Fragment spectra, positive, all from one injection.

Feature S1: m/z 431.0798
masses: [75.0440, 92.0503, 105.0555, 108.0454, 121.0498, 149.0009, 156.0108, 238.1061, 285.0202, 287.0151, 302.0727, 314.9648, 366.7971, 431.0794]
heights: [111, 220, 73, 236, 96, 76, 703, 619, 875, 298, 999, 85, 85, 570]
label: ["C3H7O2+", "C6H6N+", "C4H9O3+", "C6H6NO+", null, null, "C6H6NO2S+", null, null, null, "C12H17ClN3O2S+", null, null, "C16H20ClN4O6S+ precursor"]
Assignment: Likely formula C16H19ClN4O6S ([M+H]+, ion C16H20ClN4O6S+). Likely class: Benzene and substituted derivatives. Confidence 0.93. RT = 2.4 min

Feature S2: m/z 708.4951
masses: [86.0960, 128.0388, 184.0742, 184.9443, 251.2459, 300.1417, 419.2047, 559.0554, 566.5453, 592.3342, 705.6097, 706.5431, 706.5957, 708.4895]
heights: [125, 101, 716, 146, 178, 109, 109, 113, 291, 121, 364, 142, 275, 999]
label: ["C5H12N+", null, "C5H15NO4P+", null, null, null, null, null, null, null, null, null, null, "C40H71NO7P+ precursor"]
Assignment: Level 3: PC O-32:6 | C40H70NO7P | [M+H]+. Only the total of carbons and double bonds is known. RT = 6.6 min

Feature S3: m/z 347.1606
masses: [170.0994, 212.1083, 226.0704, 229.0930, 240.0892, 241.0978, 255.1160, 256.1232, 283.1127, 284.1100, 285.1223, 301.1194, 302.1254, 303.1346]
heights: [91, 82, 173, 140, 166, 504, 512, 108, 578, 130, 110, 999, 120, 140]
label: [null, "C14H14NO+", "C10H12NO5+", null, null, "C14H13N2O2+", null, null, null, null, "C16H17N2O3+ loss of C2H6O2", "C16H17N2O4+ loss of C2H6O", null, "C16H19N2O4+ loss of C2H4O"]
Assignment: Likely formula C18H22N2O5 ([M+H]+, ion C18H23N2O5+). Confidence 0.91. RT = 3.5 min

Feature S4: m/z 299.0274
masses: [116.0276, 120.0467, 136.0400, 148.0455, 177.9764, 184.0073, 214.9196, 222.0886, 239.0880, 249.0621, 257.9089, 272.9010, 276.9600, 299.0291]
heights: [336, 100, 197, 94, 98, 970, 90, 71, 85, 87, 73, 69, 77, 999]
label: ["C3H6N3S+", null, "C7H6NO2+", null, null, "C7H6NO3S+", null, null, null, null, null, null, null, "C10H11N4O3S2+ precursor"]
Assignment: Likely formula C10H10N4O3S2 ([M+H]+, ion C10H11N4O3S2+). Likely class: Benzene and substituted derivatives. Confidence 0.92. RT = 2.5 min.
Chance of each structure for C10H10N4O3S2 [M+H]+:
- Cc1nnc(NS(=O)(=O)c2ccc(NC=O)cc2)s1 (in silico) (0.15)
- 4-[(5-methyl-1,3,4-thiadiazol-2-yl)sulfamoyl]benzamide, Cc1nnc(NS(=O)(=O)c2ccc(C(N)=O)cc2)s1 (0.05)
- other (0.80)

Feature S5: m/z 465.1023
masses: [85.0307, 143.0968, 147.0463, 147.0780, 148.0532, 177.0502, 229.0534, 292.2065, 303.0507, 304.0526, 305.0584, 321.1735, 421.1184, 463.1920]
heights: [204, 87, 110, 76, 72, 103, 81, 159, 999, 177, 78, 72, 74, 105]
label: [null, null, null, null, null, null, null, null, "C15H11O7+", null, null, null, null, null]
Assignment: Ion formula C21H21O12+; adduct and structure open. Likely class: Flavonoids. Confidence 1.00. RT = 2.8 min

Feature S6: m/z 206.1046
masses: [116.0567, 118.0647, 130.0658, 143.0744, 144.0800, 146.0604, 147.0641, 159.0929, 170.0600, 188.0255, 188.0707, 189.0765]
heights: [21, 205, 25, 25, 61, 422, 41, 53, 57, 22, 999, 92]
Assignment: The ion is best explained as C9H12N5O+. RT = 1.0 min

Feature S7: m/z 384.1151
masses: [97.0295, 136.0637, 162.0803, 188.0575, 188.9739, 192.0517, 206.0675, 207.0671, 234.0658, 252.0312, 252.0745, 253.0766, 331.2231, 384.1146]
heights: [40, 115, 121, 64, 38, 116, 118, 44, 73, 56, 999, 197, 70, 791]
label: ["C5H5O2+", null, null, "C8H6N5O+", null, null, null, null, null, null, null, null, null, "C14H18N5O8+ precursor"]
Assignment: Tentative: S-N6-succinyladenosine (C14H17N5O8, [M+H]+), O=C(O)CC(Nc1ncnc2c1ncn2C1OC(CO)C(O)C1O)C(=O)O, or a close isomer. Belongs to Nucleosides, nucleotides, and analogues > Purine nucleosides. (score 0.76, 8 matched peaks). RT = 0.7 min

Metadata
Organism or sample type: Homo sapiens
Acquired on: impact
Clinical group: healthy
Time: day 6
Method: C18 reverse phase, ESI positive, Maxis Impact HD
Material: feces
Extract: ethanol-water (9:1)
Title: Malawi Legume Study
Accession: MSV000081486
